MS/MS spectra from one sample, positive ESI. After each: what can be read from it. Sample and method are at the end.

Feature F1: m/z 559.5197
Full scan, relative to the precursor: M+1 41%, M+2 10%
71.0857 6 C5H11+
81.0698 58 C6H9+
83.0853 24 C6H11+
86.0601 5 C4H8NO+
91.0542 5 C7H7+
93.0697 9 C7H9+
95.0857 64 C7H11+
97.1009 22 C7H13+
100.0746 6
107.0853 8 C8H11+
109.1011 45 C8H13+
111.0801 6 C7H11O+
114.0908 18 C6H12NO+
121.1014 19 C9H13+
123.1168 11 C9H15+
128.1070 10 C7H14NO+
133.1009 8 C10H13+
135.1167 11 C10H15+
137.1320 10 C10H17+
147.1165 22 C11H15+
149.1325 10 C11H17+
161.1322 10 C12H17+
163.1479 11 C12H19+
165.1634 10 C12H21+
175.1482 9 C13H19+
179.1422 5 C12H19O+
179.1785 8 C13H23+
184.1695 6 C11H22NO+
189.1622 7
215.9217 6
215.9433 22
245.2264 68 C18H29+
263.2367 100 C18H31O+
280.2635 66 C18H34NO+
472.5795 7
512.1197 5
Call: Composition C36H67N2O2+; not identified further. Estimated probability 0.99. Elutes at 114 s. CE 30.

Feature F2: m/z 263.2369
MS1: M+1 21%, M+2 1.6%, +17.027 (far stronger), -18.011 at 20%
71.0855 2 C5H11+
79.0542 5 C6H7+
81.0699 37 C6H9+
83.0855 6 C6H11+
85.0645 2 C5H9O+
85.1010 2 C6H13+
91.0541 3 C7H7+
93.0700 7 C7H9+
95.0855 40 C7H11+
97.0646 3 C6H9O+
97.1012 4 C7H13+
99.0803 4 C6H11O+
105.0698 4 C8H9+
107.0855 7 C8H11+
109.1012 29 C8H13+
111.0802 3 C7H11O+
113.0956 3 C7H13O+
119.0855 5 C9H11+
121.1012 10 C9H13+
123.1168 16 C9H15+
127.1116 2 C8H15O+
133.1010 8 C10H13+
135.1168 7 C10H15+
137.1325 9 C10H17+
147.1166 7 C11H15+
149.1323 7 C11H17+
151.1480 6 C11H19+
161.1324 7 C12H17+
163.1481 6 C12H19+
165.1634 7 C12H21+ (C6H10O lost)
175.1481 5 C13H19+ (C5H12O lost)
179.1792 3 C13H23+ (C5H8O lost)
189.1639 4 C14H21+ (C4H10O lost)
215.1691 3
245.2263 30 C18H29+ (H2O lost)
263.2367 100 C18H31O+ (precursor)
Call: Composition C18H31O+; not identified further. Estimated probability 1.00. Elutes at 114 s. CE 30.

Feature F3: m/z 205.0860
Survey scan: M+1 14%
149.0233 100 C8H5O3+ (C4H8 lost)
Call: Composition C12H13O3+; not identified further. Estimated probability 0.99. Elutes at 115 s. CE 30.

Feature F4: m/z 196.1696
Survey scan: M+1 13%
81.0698 1 C6H9+
84.0444 1 C4H6NO+
95.0853 1 C7H11+
196.1696 100 C12H22NO+ (precursor)
Call: Composition C12H22NO+; not identified further. Estimated probability 1.00. Elutes at 115 s. CE 30.

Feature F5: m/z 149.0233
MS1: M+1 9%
93.0335 2 C6H5O+ (C2O2 lost)
111.0441 2
121.0287 23 C7H5O2+ (CO lost)
121.0393 5
149.0233 100 C8H5O3+ (precursor)
Call: Composition C8H5O3+; not identified further. Estimated probability 1.00. Elutes at 116 s. CE 30.

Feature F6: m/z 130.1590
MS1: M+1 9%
74.0964 11 C4H12N+ (C4H8 lost)
88.1121 46 C5H14N+ (C3H6 lost)
130.1590 100 C8H20N+ (precursor)
Call: Composition C8H20N+; not identified further. Likely class: Organonitrogen compounds. Estimated probability 1.00. Elutes at 116 s. CE 30.

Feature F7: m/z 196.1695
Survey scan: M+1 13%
81.0697 1 C6H9+
84.0444 1 C4H6NO+
95.0854 1 C7H11+
196.1695 100 C12H22NO+ (precursor)
Call: Composition C12H22NO+; not identified further. Estimated probability 1.00. Elutes at 117 s. CE 30.

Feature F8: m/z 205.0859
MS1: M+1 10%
149.0233 100 C8H5O3+ (C4H8 lost)
Call: Composition C12H13O3+; not identified further. Estimated probability 0.99. Elutes at 118 s. CE 30.

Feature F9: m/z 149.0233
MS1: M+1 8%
93.0336 3 C6H5O+ (C2O2 lost)
111.0439 2
121.0283 20 C7H5O2+ (CO lost)
121.0393 4
149.0233 100 C8H5O3+ (precursor)
Call: Composition C8H5O3+; not identified further. Estimated probability 1.00. Elutes at 118 s. CE 30.

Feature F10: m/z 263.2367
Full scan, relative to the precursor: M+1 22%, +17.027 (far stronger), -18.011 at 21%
79.0541 6 C6H7+
81.0699 45 C6H9+
82.9449 2
83.0854 7 C6H11+
85.1010 2 C6H13+
91.0538 2 C7H7+
93.0701 11 C7H9+
95.0855 43 C7H11+
97.1011 3 C7H13+
99.0800 3 C6H11O+
105.0697 3 C8H9+
107.0852 8 C8H11+
109.1011 31 C8H13+
113.0960 3 C7H13O+
119.0850 7 C9H11+
121.1009 12 C9H13+
123.1166 19 C9H15+
133.1012 11 C10H13+
135.1165 8 C10H15+
137.1325 8 C10H17+
147.1166 6 C11H15+
149.1320 3 C11H17+
151.1480 7 C11H19+
161.1320 9 C12H17+
163.1480 7 C12H19+
165.1635 6 C12H21+ (C6H10O lost)
175.1479 3 C13H19+ (C5H12O lost)
179.1798 2 C13H23+ (C5H8O lost)
218.9837 2
245.2263 31 C18H29+ (H2O lost)
263.2368 100 C18H31O+ (precursor)
Call: Composition C18H31O+; not identified further. Estimated probability 1.00. Elutes at 118 s. CE 30.

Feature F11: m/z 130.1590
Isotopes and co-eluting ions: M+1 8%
74.0964 11 C4H12N+ (C4H8 lost)
88.1121 43 C5H14N+ (C3H6 lost)
130.1590 100 C8H20N+ (precursor)
Call: Composition C8H20N+; not identified further. Estimated probability 1.00. Elutes at 118 s. CE 30.

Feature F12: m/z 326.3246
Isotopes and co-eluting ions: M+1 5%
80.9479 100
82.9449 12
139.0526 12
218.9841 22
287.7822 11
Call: No confident match or formula. Elutes at 118 s. CE 30.

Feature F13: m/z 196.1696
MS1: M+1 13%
81.0698 1 C6H9+
84.0443 1 C4H6NO+
95.0855 1 C7H11+
196.1695 100 C12H22NO+ (precursor)
Call: Composition C12H22NO+; not identified further. Estimated probability 1.00. Elutes at 120 s. CE 30.

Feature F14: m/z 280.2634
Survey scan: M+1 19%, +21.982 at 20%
71.0855 7 C5H11+
81.0699 62 C6H9+
83.0855 42 C6H11+
91.0542 8 C7H7+
93.0698 15 C7H9+
95.0855 76 C7H11+
97.0647 9 C6H9O+
97.1012 35 C7H13+
100.0756 14 C5H10NO+
105.0699 8 C8H9+
107.0856 13 C8H11+
109.1012 51 C8H13+
111.1167 11 C8H15+
114.0913 18 C6H12NO+
119.0853 12 C9H11+
121.1013 16 C9H13+
123.1166 25 C9H15+
128.1065 16 C7H14NO+
133.1009 21 C10H13+
135.1166 18 C10H15+
137.1326 16 C10H17+
142.1227 11 C8H16NO+
147.1170 20 C11H15+
149.0233 71
149.1324 17 C11H17+
150.0267 64
151.1480 14 C11H19+
161.1328 17
163.1480 19 C12H19+
165.1637 19 C12H21+
175.1480 15
179.1788 15 C13H23+
189.1639 10
245.2262 78 C18H29+ (H2O + NH3 lost)
263.2367 100 C18H31O+ (NH3 lost)
280.2635 95 C18H34NO+ (precursor)
Call: Composition C18H34NO+; not identified further. Estimated probability 1.00. Elutes at 120 s. CE 30.

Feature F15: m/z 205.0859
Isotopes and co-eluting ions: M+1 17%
149.0233 100 C8H5O3+ (C4H8 lost)
Call: Composition C12H13O3+; not identified further. Estimated probability 0.99. Elutes at 120 s. CE 30.

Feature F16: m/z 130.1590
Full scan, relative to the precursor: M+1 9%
74.0964 10 C4H12N+ (C4H8 lost)
88.1121 47 C5H14N+ (C3H6 lost)
130.1590 100 C8H20N+ (precursor)
Call: Composition C8H20N+; not identified further. Estimated probability 1.00. Elutes at 120 s. CE 30.

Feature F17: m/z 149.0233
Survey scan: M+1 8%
93.0333 2 C6H5O+ (C2O2 lost)
111.0440 2
121.0286 24 C7H5O2+ (CO lost)
121.0393 4
149.0233 100 C8H5O3+ (precursor)
Call: Composition C8H5O3+; not identified further. Estimated probability 1.00. Elutes at 121 s. CE 30.

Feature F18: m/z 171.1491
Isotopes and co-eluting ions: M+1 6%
72.0445 30 C3H6NO+ (C6H13N lost)
83.0854 6 C6H11+ (C3H8N2O lost)
89.0710 54 C3H9N2O+ (C6H10 lost)
171.1492 100 C9H19N2O+ (precursor)
Call: C9H19N2O+; most likely C9H18N2O as [M+H]+. No structure assigned. Estimated probability 0.90. Elutes at 121 s. CE 30.
Ranked candidates for C9H18N2O [M+H]+: 23% 3-Cyclohexyl-1,1-dimethylurea, CN(C)C(=O)NC1CCCCC1 | 77% not listed

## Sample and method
Sample origin: Homo sapiens
Acquired on: Thermo Q Exactive HF hybrid Orbitrap
Study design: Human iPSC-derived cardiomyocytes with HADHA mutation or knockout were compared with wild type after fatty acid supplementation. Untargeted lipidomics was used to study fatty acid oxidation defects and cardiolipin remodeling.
Sample metadata: method: reversed phase C18, positive mode; mass range: lowmz; genotype: wild type; material: iPSC-derived cardiomyocytes; treatment: fatty acid supplementation; time: 12 days
Study: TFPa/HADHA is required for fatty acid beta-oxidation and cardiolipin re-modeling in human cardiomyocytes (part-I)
